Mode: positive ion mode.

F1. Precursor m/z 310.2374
<peak mz="81.071" i="14"/> <C6H9+>
<peak mz="93.071" i="10"/> <C7H9+>
<peak mz="95.050" i="8"/> <C6H7O+>
<peak mz="105.070" i="9"/> <C8H9+>
<peak mz="107.086" i="9"/> <C8H11+>
<peak mz="109.102" i="14"/> <C8H13+>
<peak mz="121.101" i="9"/>
<peak mz="123.117" i="7"/> <C9H15+>
<peak mz="127.112" i="29"/> <C8H15O+>
<peak mz="131.086" i="11"/> <C10H11+>
<peak mz="147.117" i="9"/> <C11H15+>
<peak mz="149.096" i="46"/> <C10H13O+>
<peak mz="156.102" i="8"/> <C8H14NO2+>
<peak mz="163.112" i="8"/> <C11H15O+>
<peak mz="166.123" i="8"/> <C10H16NO+>
<peak mz="179.143" i="23"/> <C12H19O+>
<peak mz="229.196" i="8"/> <C17H25+ (CH7NO3 lost)>
<peak mz="247.206" i="100"/> <C17H27O+ (CH5NO2 lost)>
<peak mz="257.191" i="7"/> <C18H25O+ (2 H2O + NH3 lost)>
<peak mz="275.201" i="75"/> <C18H27O2+ (H2O + NH3 lost)>
<peak mz="292.228" i="19"/> <C18H30NO2+ (H2O lost)>
<peak mz="293.211" i="37"/> <C18H29O3+ (NH3 lost)>
Annotation: The ion is C18H32NO3+. Elutes at 343 s.

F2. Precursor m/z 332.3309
<peak mz="91.055" i="34"/> <C7H7+>
<peak mz="240.269" i="22"/> <C16H34N+ (C7H8 lost)>
<peak mz="332.331" i="100"/> <precursor>
Annotation: Benzyl-dimethyl-tetradecylammonium, CCCCCCCCCCCCCC[N+](C)(C)Cc1ccccc1 or a close isomer (C23H42N, [M]+). Class: Benzene and substituted derivatives. Elutes at 347 s.
Possible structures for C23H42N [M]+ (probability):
- 97% Benzyl-dimethyl-tetradecylammonium, CCCCCCCCCCCCCC[N+](C)(C)Cc1ccccc1
- 3% none of these

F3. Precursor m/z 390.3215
<peak mz="86.061" i="57"/> <C4H8NO+>
<peak mz="88.076" i="15"/> <C4H10NO+>
<peak mz="90.056" i="10"/> <C3H8NO2+>
<peak mz="102.056" i="10"/> <C4H8NO2+>
<peak mz="104.071" i="8"/> <C4H10NO2+>
<peak mz="108.045" i="6"/> <C6H6NO+>
<peak mz="132.066" i="100"/> <C5H10NO3+>
<peak mz="282.280" i="4"/> <C18H36NO+>
<peak mz="296.295" i="5"/> <C19H38NO+ (C2H6O4 lost)>
<peak mz="308.296" i="6"/> <C20H38NO+ (CH6O4 lost)>
<peak mz="324.290" i="6"/> <C20H38NO2+ (CH6O3 lost)>
<peak mz="326.258" i="12"/>
<peak mz="326.304" i="15"/>
<peak mz="344.316" i="13"/> <C20H42NO3+ (CH2O2 lost)>
<peak mz="354.302" i="11"/>
<peak mz="372.262" i="5"/>
<peak mz="372.312" i="25"/> <C21H42NO4+ (H2O lost)>
<peak mz="390.323" i="94"/> <precursor>
Annotation: C21H44NO5+; most likely C21H43NO5 as [M+H]+. No structure assigned. Elutes at 337 s.
Possible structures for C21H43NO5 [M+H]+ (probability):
- 18% CCCCCCCCCCCCCCC(O)C(O)C(CO)NC(C)C(=O)O (in silico)
- 82% none of these

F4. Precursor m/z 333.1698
<peak mz="95.086" i="7"/> <C7H11+>
<peak mz="123.081" i="3"/> <C8H11O+>
<peak mz="139.112" i="3"/> <C9H15O+>
<peak mz="151.076" i="27"/> <C9H11O2+>
<peak mz="165.091" i="8"/> <C10H13O2+>
<peak mz="177.055" i="15"/> <C10H9O3+>
<peak mz="177.091" i="7"/> <C11H13O2+>
<peak mz="189.091" i="6"/> <C12H13O2+>
<peak mz="191.107" i="6"/> <C12H15O2+>
<peak mz="195.065" i="25"/> <C10H11O4+>
<peak mz="203.107" i="4"/> <C13H15O2+>
<peak mz="205.086" i="4"/> <C12H13O3+>
<peak mz="217.087" i="17"/> <C13H13O3+>
<peak mz="219.102" i="4"/> <C13H15O3+>
<peak mz="235.097" i="7"/> <C13H15O4+ (C6H10O lost)>
<peak mz="259.169" i="3"/> <C17H23O2+ (C2H2O3 lost)>
<peak mz="269.155" i="5"/> <C18H21O2+ (CH2O2 + H2O lost)>
<peak mz="279.138" i="3"/> <C19H19O2+ (3 H2O lost)>
<peak mz="287.166" i="5"/> <C18H23O3+ (CH2O2 lost)>
<peak mz="297.150" i="5"/> <C19H21O3+ (2 H2O lost)>
<peak mz="315.159" i="28"/> <C19H23O4+ (H2O lost)>
<peak mz="333.170" i="100"/> <precursor>
Annotation: The ion is C19H25O5+. Elutes at 341 s.

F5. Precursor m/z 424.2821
<peak mz="84.081" i="7"/> <C5H10N+>
<peak mz="124.040" i="4"/>
<peak mz="155.011" i="6"/> <C3H8O5P+>
<peak mz="252.269" i="100"/> <C17H34N+>
<peak mz="270.279" i="52"/> <C17H36NO+>
<peak mz="350.246" i="6"/> <C17H37NO4P+ (C3H6O2 lost)>
<peak mz="406.272" i="27"/> <C20H41NO5P+ (H2O lost)>
<peak mz="424.282" i="31"/> <precursor>
Annotation: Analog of LPE O-16:1; mass difference -14.0157, -CH2. Ion C20H43NO6P+, neutral C20H42NO6P. Most simply one CH2 fewer (demethylated form or lower homolog), position undetermined. Elutes at 353 s.

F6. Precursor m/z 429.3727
<peak mz="81.071" i="25"/> <C6H9+>
<peak mz="83.086" i="31"/> <C6H11+>
<peak mz="95.086" i="22"/> <C7H11+>
<peak mz="107.086" i="20"/> <C8H11+>
<peak mz="109.102" i="26"/> <C8H13+>
<peak mz="121.102" i="16"/>
<peak mz="133.101" i="15"/> <C10H13+>
<peak mz="135.117" i="19"/> <C10H15+>
<peak mz="137.133" i="14"/> <C10H17+>
<peak mz="145.101" i="19"/> <C11H13+>
<peak mz="147.117" i="26"/> <C11H15+>
<peak mz="159.117" i="22"/> <C12H15+>
<peak mz="161.133" i="20"/> <C12H17+>
<peak mz="175.148" i="14"/> <C13H19+>
<peak mz="213.164" i="17"/> <C16H21+>
<peak mz="253.195" i="31"/>
<peak mz="255.212" i="28"/> <C19H27+>
<peak mz="271.206" i="100"/> <C19H27O+>
<peak mz="273.222" i="16"/> <C19H29O+>
<peak mz="393.353" i="29"/> <C29H45+ (2 H2O lost)>
<peak mz="411.365" i="95"/>
<peak mz="429.371" i="14"/> <precursor>
Annotation: The ion is C29H49O2+. Class: Steroids and steroid derivatives. Elutes at 339 s.

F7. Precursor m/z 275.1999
<peak mz="81.071" i="10"/> <C6H9+>
<peak mz="93.070" i="8"/> <C7H9+>
<peak mz="95.086" i="16"/> <C7H11+>
<peak mz="105.070" i="11"/> <C8H9+>
<peak mz="107.086" i="8"/> <C8H11+>
<peak mz="109.102" i="8"/> <C8H13+>
<peak mz="119.086" i="10"/> <C9H11+>
<peak mz="121.102" i="8"/>
<peak mz="133.101" i="18"/> <C10H13+>
<peak mz="135.117" i="12"/> <C10H15+>
<peak mz="145.101" i="7"/> <C11H13+>
<peak mz="147.117" i="17"/> <C11H15+>
<peak mz="149.096" i="5"/> <C10H13O+>
<peak mz="159.117" i="7"/> <C12H15+>
<peak mz="161.133" i="19"/> <C12H17+>
<peak mz="175.148" i="5"/> <C13H19+>
<peak mz="215.179" i="7"/> <C16H23+ (C2H4O2 lost)>
<peak mz="229.195" i="5"/> <C17H25+ (CH2O2 lost)>
<peak mz="234.221" i="7"/>
<peak mz="239.180" i="11"/> <C18H23+ (2 H2O lost)>
<peak mz="257.190" i="15"/> <C18H25O+ (H2O lost)>
<peak mz="275.201" i="100"/> <precursor>
Annotation: The ion is C18H27O2+. Class: Fatty Acyls. Elutes at 344 s.

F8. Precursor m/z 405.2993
<peak mz="81.071" i="14"/> <C6H9+>
<peak mz="95.086" i="16"/> <C7H11+>
<peak mz="105.070" i="22"/> <C8H9+>
<peak mz="107.086" i="13"/> <C8H11+>
<peak mz="115.076" i="19"/> <C6H11O2+>
<peak mz="119.086" i="12"/> <C9H11+>
<peak mz="131.086" i="13"/> <C10H11+>
<peak mz="133.101" i="19"/> <C10H13+>
<peak mz="145.101" i="17"/> <C11H13+>
<peak mz="147.117" i="21"/> <C11H15+>
<peak mz="149.096" i="10"/>
<peak mz="159.117" i="55"/> <C12H15+>
<peak mz="161.133" i="22"/> <C12H17+>
<peak mz="173.133" i="17"/> <C13H17+>
<peak mz="175.148" i="11"/> <C13H19+>
<peak mz="199.148" i="20"/> <C15H19+>
<peak mz="213.164" i="15"/> <C16H21+>
<peak mz="319.241" i="19"/>
<peak mz="337.253" i="33"/> <C24H33O+ (CH8O3 lost)>
<peak mz="355.266" i="19"/>
<peak mz="369.279" i="100"/> <C25H37O2+ (2 H2O lost)>
<peak mz="387.290" i="60"/> <C25H39O3+ (H2O lost)>
Annotation: C25H40O4, [M+H]+: COC(=O)CCC(C)C1CCC2C3CC(=O)C4CC(O)CCC4(C)C3CCC12C or an isomer (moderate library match). Belongs to Steroids and steroid derivatives. Elutes at 334 s.

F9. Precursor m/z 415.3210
<peak mz="81.071" i="7"/> <C6H9+>
<peak mz="95.086" i="14"/> <C7H11+>
<peak mz="107.086" i="10"/> <C8H11+>
<peak mz="109.102" i="6"/> <C8H13+>
<peak mz="119.086" i="100"/> <C9H11+>
<peak mz="121.102" i="8"/>
<peak mz="133.102" i="7"/> <C10H13+>
<peak mz="135.081" i="7"/> <C9H11O+>
<peak mz="135.117" i="10"/> <C10H15+>
<peak mz="145.101" i="4"/> <C11H13+>
<peak mz="147.117" i="7"/> <C11H15+>
<peak mz="149.133" i="6"/> <C11H17+>
<peak mz="159.117" i="6"/> <C12H15+>
<peak mz="161.133" i="11"/> <C12H17+>
<peak mz="175.148" i="6"/> <C13H19+>
<peak mz="189.164" i="5"/> <C14H21+>
<peak mz="201.164" i="6"/> <C15H21+>
<peak mz="203.180" i="4"/> <C15H23+>
<peak mz="215.180" i="8"/> <C16H23+>
<peak mz="305.212" i="4"/> <C19H29O3+>
<peak mz="397.310" i="8"/>
<peak mz="415.321" i="37"/> <precursor>
Annotation: The ion is C27H43O3+. Class: Steroids and steroid derivatives. Elutes at 340 s.

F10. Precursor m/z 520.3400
<peak mz="86.097" i="19"/> <C5H12N+>
<peak mz="104.107" i="88"/> <C5H14NO+>
<peak mz="125.000" i="8"/> <C2H6O4P+>
<peak mz="184.074" i="100"/> <C5H15NO4P+>
<peak mz="502.329" i="10"/> <C26H49NO6P+ (H2O lost)>
<peak mz="520.340" i="25"/> <precursor>
Annotation: [M+H]+ of LPC 18:2, C26H50NO7P (rule-based lipid annotation). Elutes at 351 s.

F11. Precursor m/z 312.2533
<peak mz="81.070" i="6"/> <C6H9+>
<peak mz="83.086" i="4"/> <C6H11+>
<peak mz="95.050" i="7"/> <C6H7O+>
<peak mz="95.086" i="5"/> <C7H11+>
<peak mz="107.086" i="5"/> <C8H11+>
<peak mz="109.102" i="7"/> <C8H13+>
<peak mz="127.112" i="16"/> <C8H15O+>
<peak mz="133.101" i="6"/> <C10H13+>
<peak mz="147.117" i="5"/> <C11H15+>
<peak mz="151.112" i="9"/> <C10H15O+>
<peak mz="165.127" i="6"/> <C11H17O+>
<peak mz="179.143" i="83"/> <C12H19O+>
<peak mz="231.210" i="4"/>
<peak mz="249.221" i="7"/>
<peak mz="277.216" i="100"/> <C18H29O2+ (H2O + NH3 lost)>
<peak mz="294.243" i="54"/> <C18H32NO2+ (H2O lost)>
<peak mz="295.227" i="45"/> <C18H31O3+ (NH3 lost)>
Annotation: The ion is C18H34NO3+. Class: Hydroxy acids and derivatives. Elutes at 336 s.

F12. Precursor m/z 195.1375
<peak mz="79.055" i="6"/> <C6H7+>
<peak mz="81.071" i="49"/> <C6H9+>
<peak mz="93.071" i="27"/> <C7H9+>
<peak mz="95.050" i="4"/> <C6H7O+>
<peak mz="95.086" i="14"/> <C7H11+>
<peak mz="101.061" i="4"/> <C5H9O2+ (C7H10 lost)>
<peak mz="107.086" i="19"/> <C8H11+ (C4H8O2 lost)>
<peak mz="112.967" i="34"/>
<peak mz="121.102" i="5"/>
<peak mz="130.978" i="10"/>
<peak mz="133.101" i="10"/> <C10H13+ (C2H6O2 lost)>
<peak mz="135.081" i="4"/> <C9H11O+ (C3H8O lost)>
<peak mz="135.117" i="100"/> <C10H15+ (C2H4O2 lost)>
<peak mz="149.133" i="12"/> <C11H17+ (CH2O2 lost)>
<peak mz="159.117" i="14"/> <C12H15+ (2 H2O lost)>
<peak mz="167.071" i="4"/>
<peak mz="177.128" i="36"/> <C12H17O+ (H2O lost)>
<peak mz="195.138" i="20"/> <precursor>
Annotation: The ion is C12H19O2+. Class: Lactones. Elutes at 344 s.

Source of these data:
Organism: Mus musculus
Mass spectrometer: Q Exactive
Preparation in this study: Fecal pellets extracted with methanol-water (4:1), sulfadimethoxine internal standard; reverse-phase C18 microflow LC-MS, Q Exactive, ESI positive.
Health: healthy
Method: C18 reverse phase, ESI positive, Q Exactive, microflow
Time: day 12
Extract: methanol-water (4:1)
Material: feces
Diet phase: returned to normal diet
Treatment: iron-deficient diet
Data set: 09182020 Mouse diet study microflow
MassIVE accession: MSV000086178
